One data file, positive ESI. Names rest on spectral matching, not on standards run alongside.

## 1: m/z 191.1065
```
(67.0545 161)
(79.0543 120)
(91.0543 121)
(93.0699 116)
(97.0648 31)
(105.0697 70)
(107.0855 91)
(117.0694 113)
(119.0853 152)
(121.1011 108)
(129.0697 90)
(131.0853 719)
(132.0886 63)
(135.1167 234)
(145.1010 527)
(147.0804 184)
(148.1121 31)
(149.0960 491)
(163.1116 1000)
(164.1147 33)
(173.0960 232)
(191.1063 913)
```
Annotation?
The ion is C12H15O2+. Observed at 160 s.
Peak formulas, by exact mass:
  m/z 67.0545 C5H7+ loss of C7H8O2
  m/z 79.0543 C6H7+ loss of C6H8O2
  m/z 91.0543 C7H7+ loss of C5H8O2
  m/z 93.0699 C7H9+ loss of C5H6O2
  m/z 105.0697 C8H9+ loss of C4H6O2
  m/z 107.0855 C8H11+ loss of C4H4O2
  m/z 117.0694 C9H9+ loss of C3H6O2
  m/z 119.0853 C9H11+ loss of C3H4O2
  m/z 121.1011 C9H13+ loss of C3H2O2
  m/z 129.0697 C10H9+ loss of C2H6O2
  m/z 131.0853 C10H11+ loss of C2H4O2
  m/z 135.1167 C10H15+ loss of C2O2
  m/z 145.1010 C11H13+ loss of CH2O2
  m/z 147.0804 C10H11O+ loss of C2H4O
  m/z 149.0960 C10H13O+ loss of C2H2O
  m/z 163.1116 C11H15O+ loss of CO
  m/z 173.0960 C12H13O+ loss of H2O
  m/z 191.1063 C12H15O2+ precursor

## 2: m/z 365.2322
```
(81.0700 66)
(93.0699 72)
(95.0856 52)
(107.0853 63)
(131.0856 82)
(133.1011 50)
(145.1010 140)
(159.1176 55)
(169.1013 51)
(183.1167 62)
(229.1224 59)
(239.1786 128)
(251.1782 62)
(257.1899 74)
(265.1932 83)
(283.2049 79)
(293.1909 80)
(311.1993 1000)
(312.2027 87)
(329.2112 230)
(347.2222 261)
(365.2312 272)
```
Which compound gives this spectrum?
Ion C21H33O5+, likely [M+H]+ of C21H32O5; structure open. Observed at 183 s.
Structure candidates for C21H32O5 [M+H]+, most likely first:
  0.27 3a,11b,21-Trihydroxy-20-oxo-5b-pregnan-18-al, CC12CCC(O)CC1CCC1C2C(O)CC2(C=O)C(C(=O)CO)CCC12
  0.16 Tetrahydrocortisone, CC12CCC(O)CC1CCC1C2C(=O)CC2(C)C1CCC2(O)C(=O)CO
  0.05 Tetrahydroaldosterone, CC12CCC(O)CC1CCC1C2C2CC3(C(O)O2)C(C(=O)CO)CCC13
  0.52 other
Peak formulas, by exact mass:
  m/z 81.0700 C6H9+
  m/z 93.0699 C7H9+
  m/z 95.0856 C7H11+
  m/z 107.0853 C8H11+
  m/z 131.0856 C10H11+
  m/z 133.1011 C10H13+
  m/z 145.1010 C11H13+
  m/z 169.1013 C13H13+ loss of C8H20O5
  m/z 183.1167 C14H15+ loss of C7H18O5
  m/z 239.1786 C18H23+ loss of C3H10O5
  m/z 251.1782 C19H23+ loss of C2H10O5
  m/z 257.1899 C18H25O+ loss of C3H8O4
  m/z 283.2049 C20H27O+ loss of CH6O4
  m/z 311.1993 C21H27O2+ loss of 3 H2O
  m/z 329.2112 C21H29O3+ loss of 2 H2O
  m/z 347.2222 C21H31O4+ loss of H2O
  m/z 365.2312 C21H33O5+ precursor

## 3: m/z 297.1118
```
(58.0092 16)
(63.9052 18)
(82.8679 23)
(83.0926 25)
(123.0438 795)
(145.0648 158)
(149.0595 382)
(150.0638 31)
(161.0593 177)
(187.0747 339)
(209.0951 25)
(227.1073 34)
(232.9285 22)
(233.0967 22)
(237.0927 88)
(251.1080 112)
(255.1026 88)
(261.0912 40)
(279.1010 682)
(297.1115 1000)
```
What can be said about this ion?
The ion is C18H17O4+. Observed at 160 s.
Peak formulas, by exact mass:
  m/z 123.0438 C7H7O2+ loss of C11H10O2
  m/z 145.0648 C10H9O+ loss of C8H8O3
  m/z 149.0595 C9H9O2+ loss of C9H8O2
  m/z 161.0593 C10H9O2+ loss of C8H8O2
  m/z 187.0747 C12H11O2+ loss of C6H6O2
  m/z 261.0912 C18H13O2+ loss of 2 H2O
  m/z 279.1010 C18H15O3+ loss of H2O
  m/z 297.1115 C18H17O4+ precursor

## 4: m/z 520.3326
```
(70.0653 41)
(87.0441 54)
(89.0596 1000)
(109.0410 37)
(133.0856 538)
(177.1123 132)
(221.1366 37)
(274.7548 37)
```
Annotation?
Neutral formula C22H46O12 ([M+NH4]+); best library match undecaethylene glycol, SMILES OCCOCCOCCOCCOCCOCCOCCOCCOCCOCCOCCO. A positional isomer or stereoisomer could give the same spectrum. Class: Organooxygen compounds. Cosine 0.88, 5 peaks. Observed at 171 s.
Peak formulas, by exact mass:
  m/z 87.0441 C4H7O2+
  m/z 89.0596 C4H9O2+ from *CCOCCO
  m/z 133.0856 C6H13O3+ from *CCOCCOCCO
  m/z 177.1123 C8H17O4+ from *CCOCCOCCOCCO

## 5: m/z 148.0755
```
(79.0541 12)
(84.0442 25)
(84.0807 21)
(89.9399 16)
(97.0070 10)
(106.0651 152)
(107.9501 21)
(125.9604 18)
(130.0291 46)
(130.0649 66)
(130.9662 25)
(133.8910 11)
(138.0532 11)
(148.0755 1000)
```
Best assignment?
The ion is C9H10NO+. Observed at 178 s.
Structure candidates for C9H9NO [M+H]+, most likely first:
  0.38 O=C1CCc2ccccc2N1
  0.05 2,3-dihydro-1H-quinolin-4-one, O=C1CCNc2ccccc21
  0.57 other
Peak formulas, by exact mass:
  m/z 79.0541 C6H7+ loss of C3H3NO
  m/z 84.0442 C4H6NO+ loss of C5H4
  m/z 106.0651 C7H8N+ loss of C2H2O
  m/z 130.0649 C9H8N+ loss of H2O
  m/z 148.0755 C9H10NO+ precursor

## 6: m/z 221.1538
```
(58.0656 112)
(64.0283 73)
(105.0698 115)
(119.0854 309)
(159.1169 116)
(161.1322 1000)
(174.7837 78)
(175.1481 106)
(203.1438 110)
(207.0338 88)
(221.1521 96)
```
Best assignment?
The ion is C14H21O2+. Observed at 178 s.
Structure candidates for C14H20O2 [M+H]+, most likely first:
  0.06 methyl 2-[4-(2-methylpropyl)phenyl]propanoate, COC(=O)C(C)c1ccc(CC(C)C)cc1
  0.04 C=C1CCCC2(C)CC3OC(=O)CC3CC12
  0.90 other
Peak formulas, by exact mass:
  m/z 105.0698 C8H9+ loss of C6H12O2
  m/z 119.0854 C9H11+ loss of C5H10O2
  m/z 159.1169 C12H15+ loss of C2H6O2
  m/z 161.1322 C12H17+ loss of C2H4O2
  m/z 175.1481 C13H19+ loss of CH2O2
  m/z 221.1521 C14H21O2+ precursor

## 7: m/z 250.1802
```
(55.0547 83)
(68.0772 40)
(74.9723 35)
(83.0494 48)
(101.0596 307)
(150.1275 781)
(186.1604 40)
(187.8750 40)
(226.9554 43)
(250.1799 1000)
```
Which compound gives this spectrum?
The ion is C15H24NO2+. Observed at 172 s.
Peak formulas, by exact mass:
  m/z 55.0547 C4H7+ loss of C11H17NO2
  m/z 83.0494 C5H7O+ loss of C10H17NO
  m/z 101.0596 C5H9O2+ loss of C10H15N
  m/z 150.1275 C10H16N+ loss of C5H8O2
  m/z 250.1799 C15H24NO2+ precursor

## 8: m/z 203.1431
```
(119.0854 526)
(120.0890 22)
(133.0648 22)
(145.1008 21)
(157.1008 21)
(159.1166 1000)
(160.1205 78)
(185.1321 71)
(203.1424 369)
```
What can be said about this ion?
The ion is C14H19O+. Observed at 177 s.
Peak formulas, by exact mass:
  m/z 119.0854 C9H11+ loss of C5H8O
  m/z 159.1166 C12H15+ loss of C2H4O
  m/z 185.1321 C14H17+ loss of H2O
  m/z 203.1424 C14H19O+ precursor

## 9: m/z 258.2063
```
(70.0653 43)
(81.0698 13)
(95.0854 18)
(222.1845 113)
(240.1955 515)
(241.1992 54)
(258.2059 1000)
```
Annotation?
Ion C14H28NO3+, likely [M+H]+ of C14H27NO3; structure open. Observed at 158 s.
Structure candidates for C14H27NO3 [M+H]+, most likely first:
  0.21 CC1NC(CCCCCCCC(=O)O)CCC1O
  0.79 other
Peak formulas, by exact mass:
  m/z 70.0653 C4H8N+ loss of C10H20O3
  m/z 222.1845 C14H24NO+ loss of 2 H2O
  m/z 240.1955 C14H26NO2+ loss of H2O
  m/z 258.2059 C14H28NO3+ precursor

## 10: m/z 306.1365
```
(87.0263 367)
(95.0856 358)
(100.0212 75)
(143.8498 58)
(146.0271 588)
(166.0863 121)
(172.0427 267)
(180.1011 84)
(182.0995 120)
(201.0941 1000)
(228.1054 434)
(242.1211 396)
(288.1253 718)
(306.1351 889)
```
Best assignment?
Ion C13H24NO5S+, likely [M+H]+ of C13H23NO5S; structure open. Likely class: Carboxylic acids and derivatives. Observed at 188 s.
Peak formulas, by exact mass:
  m/z 87.0263 C4H7S+
  m/z 95.0856 C7H11+
  m/z 100.0212 C4H6NS+
  m/z 146.0271 C5H8NO2S+ loss of C8H16O3
  m/z 166.0863 C9H12NO2+ loss of C4H12O3S
  m/z 172.0427 C7H10NO2S+ loss of C6H14O3
  m/z 180.1011 C10H14NO2+ loss of C3H10O3S
  m/z 182.0995 C10H16NS+ loss of C3H8O5
  m/z 201.0941 C10H17O2S+ loss of C3H7NO3
  m/z 228.1054 C11H18NO2S+ loss of C2H6O3
  m/z 242.1211 C12H20NO2S+ loss of CH2O2 + H2O
  m/z 288.1253 C13H22NO4S+ loss of H2O
  m/z 306.1351 C13H24NO5S+ precursor

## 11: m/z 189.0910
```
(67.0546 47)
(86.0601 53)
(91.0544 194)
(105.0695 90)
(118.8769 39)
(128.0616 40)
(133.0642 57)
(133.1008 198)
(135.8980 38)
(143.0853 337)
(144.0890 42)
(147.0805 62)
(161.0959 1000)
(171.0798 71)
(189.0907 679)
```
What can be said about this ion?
The ion is C12H13O2+. Observed at 164 s.
Peak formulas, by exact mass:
  m/z 67.0546 C5H7+ loss of C7H6O2
  m/z 91.0544 C7H7+ loss of C5H6O2
  m/z 105.0695 C8H9+ loss of C4H4O2
  m/z 133.0642 C9H9O+ loss of C3H4O
  m/z 133.1008 C10H13+ loss of C2O2
  m/z 143.0853 C11H11+ loss of CH2O2
  m/z 147.0805 C10H11O+ loss of C2H2O
  m/z 161.0959 C11H13O+ loss of CO
  m/z 171.0798 C12H11O+ loss of H2O
  m/z 189.0907 C12H13O2+ precursor

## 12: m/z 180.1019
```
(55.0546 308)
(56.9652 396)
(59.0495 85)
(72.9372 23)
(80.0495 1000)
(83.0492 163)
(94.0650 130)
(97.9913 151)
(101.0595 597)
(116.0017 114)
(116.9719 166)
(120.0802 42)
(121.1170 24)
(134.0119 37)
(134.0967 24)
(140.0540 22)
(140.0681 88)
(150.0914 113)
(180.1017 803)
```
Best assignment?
The ion is C10H14NO2+. Observed at 141 s.
Structure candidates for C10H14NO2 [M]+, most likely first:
  0.29 carboxybutylpyridinium, O=C(O)CCCC[n+]1ccccc1
  0.71 other
Peak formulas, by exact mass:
  m/z 55.0546 C4H7+ loss of C6H7NO2
  m/z 59.0495 C3H7O+ loss of C7H7NO
  m/z 80.0495 C5H6N+ loss of C5H8O2
  m/z 83.0492 C5H7O+ loss of C5H7NO
  m/z 94.0650 C6H8N+ loss of C4H6O2
  m/z 101.0595 C5H9O2+ loss of C5H5N
  m/z 120.0802 C8H10N+ loss of C2H4O2
  m/z 150.0914 C9H12NO+ loss of CH2O
  m/z 180.1017 C10H14NO2+ precursor

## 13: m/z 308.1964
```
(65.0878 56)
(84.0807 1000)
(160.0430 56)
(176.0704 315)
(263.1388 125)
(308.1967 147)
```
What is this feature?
The ion is C16H26N3O3+. Observed at 127 s.
Peak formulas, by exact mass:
  m/z 84.0807 C5H10N+
  m/z 176.0704 C10H10NO2+ loss of C6H16N2O
  m/z 263.1388 C14H19N2O3+ loss of C2H7N
  m/z 308.1967 C16H26N3O3+ precursor

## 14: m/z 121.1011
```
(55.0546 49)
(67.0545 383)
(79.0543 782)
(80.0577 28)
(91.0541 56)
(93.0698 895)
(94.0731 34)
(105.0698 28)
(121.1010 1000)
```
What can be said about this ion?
The ion is C9H13+. Observed at 160 s.
Peak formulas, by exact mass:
  m/z 55.0546 C4H7+ loss of C5H6
  m/z 67.0545 C5H7+ loss of C4H6
  m/z 79.0543 C6H7+ loss of C3H6
  m/z 91.0541 C7H7+ loss of C2H6
  m/z 93.0698 C7H9+ loss of C2H4
  m/z 121.1010 C9H13+ precursor

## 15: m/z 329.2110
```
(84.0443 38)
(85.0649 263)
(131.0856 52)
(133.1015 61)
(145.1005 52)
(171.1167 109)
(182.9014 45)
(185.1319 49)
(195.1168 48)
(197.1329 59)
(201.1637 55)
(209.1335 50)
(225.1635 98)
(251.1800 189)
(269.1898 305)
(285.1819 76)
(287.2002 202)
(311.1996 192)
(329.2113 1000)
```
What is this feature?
The ion is C21H29O3+. Observed at 159 s.
Peak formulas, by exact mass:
  m/z 85.0649 C5H9O+
  m/z 131.0856 C10H11+ loss of C11H18O3
  m/z 133.1015 C10H13+ loss of C11H16O3
  m/z 145.1005 C11H13+ loss of C10H16O3
  m/z 171.1167 C13H15+ loss of C8H14O3
  m/z 185.1319 C14H17+ loss of C7H12O3
  m/z 195.1168 C15H15+ loss of C6H14O3
  m/z 197.1329 C15H17+ loss of C6H12O3
  m/z 201.1637 C15H21+ loss of C6H8O3
  m/z 225.1635 C17H21+ loss of C4H8O3
  m/z 269.1898 C19H25O+ loss of C2H4O2
  m/z 287.2002 C19H27O2+ loss of C2H2O
  m/z 311.1996 C21H27O2+ loss of H2O
  m/z 329.2113 C21H29O3+ precursor

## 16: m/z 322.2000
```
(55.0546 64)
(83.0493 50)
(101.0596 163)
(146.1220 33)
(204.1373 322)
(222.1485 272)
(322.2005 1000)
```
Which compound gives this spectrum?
The ion is C18H28NO4+. Observed at 169 s.
Peak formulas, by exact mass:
  m/z 55.0546 C4H7+
  m/z 83.0493 C5H7O+
  m/z 101.0596 C5H9O2+
  m/z 204.1373 C13H18NO+ loss of C5H10O3
  m/z 222.1485 C13H20NO2+ loss of C5H8O2
  m/z 322.2005 C18H28NO4+ precursor

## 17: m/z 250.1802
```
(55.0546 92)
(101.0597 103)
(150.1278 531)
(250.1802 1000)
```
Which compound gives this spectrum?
The ion is C15H24NO2+. Observed at 150 s.
Peak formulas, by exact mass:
  m/z 55.0546 C4H7+ loss of C11H17NO2
  m/z 101.0597 C5H9O2+ loss of C10H15N
  m/z 150.1278 C10H16N+ loss of C5H8O2
  m/z 250.1802 C15H24NO2+ precursor

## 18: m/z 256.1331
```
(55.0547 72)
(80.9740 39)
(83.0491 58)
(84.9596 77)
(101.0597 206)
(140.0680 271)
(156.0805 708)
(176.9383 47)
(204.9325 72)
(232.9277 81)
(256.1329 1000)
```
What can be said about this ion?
Ion C16H18NO2+, likely [M]+ of C16H18NO2; structure open. Likely class: Pyridines and derivatives. Observed at 148 s.
Structure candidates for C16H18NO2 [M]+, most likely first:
  0.18 O=C(O)CCCC[n+]1ccc(-c2ccccc2)cc1 (in silico)
  0.03 O=C(O)CCCC[n+]1cccc(-c2ccccc2)c1 (in silico)
  0.79 other
Peak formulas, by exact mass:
  m/z 55.0547 C4H7+
  m/z 83.0491 C5H7O+ loss of C11H11NO
  m/z 101.0597 C5H9O2+ loss of C11H9N
  m/z 156.0805 C11H10N+ loss of C5H8O2
  m/z 256.1329 C16H18NO2+ precursor

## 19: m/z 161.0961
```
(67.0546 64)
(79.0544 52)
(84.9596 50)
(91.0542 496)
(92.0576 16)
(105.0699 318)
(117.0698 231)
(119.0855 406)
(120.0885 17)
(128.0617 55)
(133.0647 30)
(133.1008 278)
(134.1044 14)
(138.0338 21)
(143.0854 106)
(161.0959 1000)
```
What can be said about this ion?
The ion is C11H13O+. Observed at 164 s.
Peak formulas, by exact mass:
  m/z 67.0546 C5H7+ loss of C6H6O
  m/z 79.0544 C6H7+ loss of C5H6O
  m/z 91.0542 C7H7+ loss of C4H6O
  m/z 105.0699 C8H9+ loss of C3H4O
  m/z 117.0698 C9H9+ loss of C2H4O
  m/z 119.0855 C9H11+ loss of C2H2O
  m/z 128.0617 C10H8+•
  m/z 133.0647 C9H9O+ loss of C2H4
  m/z 133.1008 C10H13+ loss of CO
  m/z 143.0854 C11H11+ loss of H2O
  m/z 161.0959 C11H13O+ precursor

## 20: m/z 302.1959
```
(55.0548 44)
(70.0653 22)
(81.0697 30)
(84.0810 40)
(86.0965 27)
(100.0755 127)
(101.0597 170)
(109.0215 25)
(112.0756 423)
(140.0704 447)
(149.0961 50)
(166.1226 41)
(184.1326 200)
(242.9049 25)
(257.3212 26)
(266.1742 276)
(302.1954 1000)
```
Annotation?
Ion C15H28NO5+, likely [M+H]+ of C15H27NO5; structure open. Observed at 158 s.
Peak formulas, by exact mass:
  m/z 55.0548 C4H7+
  m/z 70.0653 C4H8N+
  m/z 81.0697 C6H9+
  m/z 84.0810 C5H10N+
  m/z 86.0965 C5H12N+
  m/z 100.0755 C5H10NO+
  m/z 101.0597 C5H9O2+
  m/z 112.0756 C6H10NO+ loss of C9H18O4
  m/z 140.0704 C7H10NO2+ loss of C8H18O3
  m/z 149.0961 C10H13O+ loss of C5H15NO4
  m/z 166.1226 C10H16NO+ loss of C5H12O4
  m/z 184.1326 C10H18NO2+ loss of C5H10O3
  m/z 266.1742 C15H24NO3+ loss of 2 H2O
  m/z 302.1954 C15H28NO5+ precursor

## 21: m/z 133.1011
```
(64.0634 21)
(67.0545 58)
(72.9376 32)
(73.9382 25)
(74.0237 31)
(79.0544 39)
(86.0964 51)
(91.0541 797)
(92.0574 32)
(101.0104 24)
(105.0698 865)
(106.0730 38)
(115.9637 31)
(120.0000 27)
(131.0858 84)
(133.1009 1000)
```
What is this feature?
The ion is C10H13+. Observed at 165 s.
Peak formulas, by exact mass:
  m/z 67.0545 C5H7+ loss of C5H6
  m/z 79.0544 C6H7+ loss of C4H6
  m/z 91.0541 C7H7+ loss of C3H6
  m/z 105.0698 C8H9+ loss of C2H4
  m/z 133.1009 C10H13+ precursor

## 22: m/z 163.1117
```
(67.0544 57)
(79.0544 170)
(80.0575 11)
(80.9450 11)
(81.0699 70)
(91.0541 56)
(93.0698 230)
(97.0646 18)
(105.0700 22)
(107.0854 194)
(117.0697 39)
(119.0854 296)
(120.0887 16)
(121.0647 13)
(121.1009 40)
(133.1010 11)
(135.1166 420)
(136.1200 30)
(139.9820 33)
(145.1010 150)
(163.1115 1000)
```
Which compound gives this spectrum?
The ion is C11H15O+. Observed at 160 s.
Peak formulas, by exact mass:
  m/z 67.0544 C5H7+ loss of C6H8O
  m/z 79.0544 C6H7+ loss of C5H8O
  m/z 81.0699 C6H9+ loss of C5H6O
  m/z 91.0541 C7H7+ loss of C4H8O
  m/z 93.0698 C7H9+ loss of C4H6O
  m/z 97.0646 C6H9O+ loss of C5H6
  m/z 105.0700 C8H9+ loss of C3H6O
  m/z 107.0854 C8H11+ loss of C3H4O
  m/z 117.0697 C9H9+ loss of C2H6O
  m/z 119.0854 C9H11+ loss of C2H4O
  m/z 121.1009 C9H13+ loss of C2H2O
  m/z 135.1166 C10H15+ loss of CO
  m/z 145.1010 C11H13+ loss of H2O
  m/z 163.1115 C11H15O+ precursor

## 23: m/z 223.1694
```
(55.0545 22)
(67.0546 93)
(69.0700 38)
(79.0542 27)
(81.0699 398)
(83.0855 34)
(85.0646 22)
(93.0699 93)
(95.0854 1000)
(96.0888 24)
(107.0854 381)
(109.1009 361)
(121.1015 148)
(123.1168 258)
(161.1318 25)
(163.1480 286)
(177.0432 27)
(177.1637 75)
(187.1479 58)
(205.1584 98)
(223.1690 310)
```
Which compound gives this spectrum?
The ion is C14H23O2+. Observed at 155 s.
Peak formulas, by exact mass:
  m/z 67.0546 C5H7+ loss of C9H16O2
  m/z 81.0699 C6H9+ loss of C8H14O2
  m/z 93.0699 C7H9+ loss of C7H14O2
  m/z 95.0854 C7H11+ loss of C7H12O2
  m/z 107.0854 C8H11+ loss of C6H12O2
  m/z 109.1009 C8H13+ loss of C6H10O2
  m/z 121.1015 C9H13+ loss of C5H10O2
  m/z 123.1168 C9H15+ loss of C5H8O2
  m/z 163.1480 C12H19+ loss of C2H4O2
  m/z 177.1637 C13H21+ loss of CH2O2
  m/z 187.1479 C14H19+ loss of 2 H2O
  m/z 205.1584 C14H21O+ loss of H2O
  m/z 223.1690 C14H23O2+ precursor

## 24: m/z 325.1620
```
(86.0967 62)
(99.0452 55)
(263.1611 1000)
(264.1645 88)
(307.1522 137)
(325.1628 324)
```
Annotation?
Ion C15H26NaO6+, likely [M+Na]+ of C15H26O6; structure open. Observed at 177 s.
Peak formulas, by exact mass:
  m/z 263.1611 C14H24NaO3+ loss of CH2O3
  m/z 325.1628 C15H26NaO6+ precursor

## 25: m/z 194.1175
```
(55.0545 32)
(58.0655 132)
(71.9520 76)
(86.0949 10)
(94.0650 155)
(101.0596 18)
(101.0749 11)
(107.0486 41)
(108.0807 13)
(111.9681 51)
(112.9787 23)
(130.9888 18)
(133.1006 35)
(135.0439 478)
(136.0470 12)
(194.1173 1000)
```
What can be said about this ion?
The ion is C11H16NO2+. Observed at 166 s.
Structure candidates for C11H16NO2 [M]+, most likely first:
  0.18 (4-carboxyphenyl)methyl-trimethylazanium, C[N+](C)(C)Cc1ccc(C(=O)O)cc1
  0.04 (3-carboxyphenyl)methyl-trimethylazanium, C[N+](C)(C)Cc1cccc(C(=O)O)c1
  0.78 other
Peak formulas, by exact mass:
  m/z 55.0545 C4H7+ loss of C7H9NO2
  m/z 58.0655 C3H8N+ loss of C8H8O2
  m/z 94.0650 C6H8N+ loss of C5H8O2
  m/z 107.0486 C7H7O+ loss of C4H9NO
  m/z 133.1006 C10H13+ loss of CH3NO2
  m/z 135.0439 C8H7O2+ loss of C3H9N
  m/z 194.1173 C11H16NO2+ precursor

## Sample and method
Organism or sample type: Rattus
Acquired on: Q Exactive
Preparation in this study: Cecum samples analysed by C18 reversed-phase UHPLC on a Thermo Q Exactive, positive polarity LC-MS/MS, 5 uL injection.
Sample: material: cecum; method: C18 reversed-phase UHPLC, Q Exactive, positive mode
Title: SEED - Rat Cecum
MassIVE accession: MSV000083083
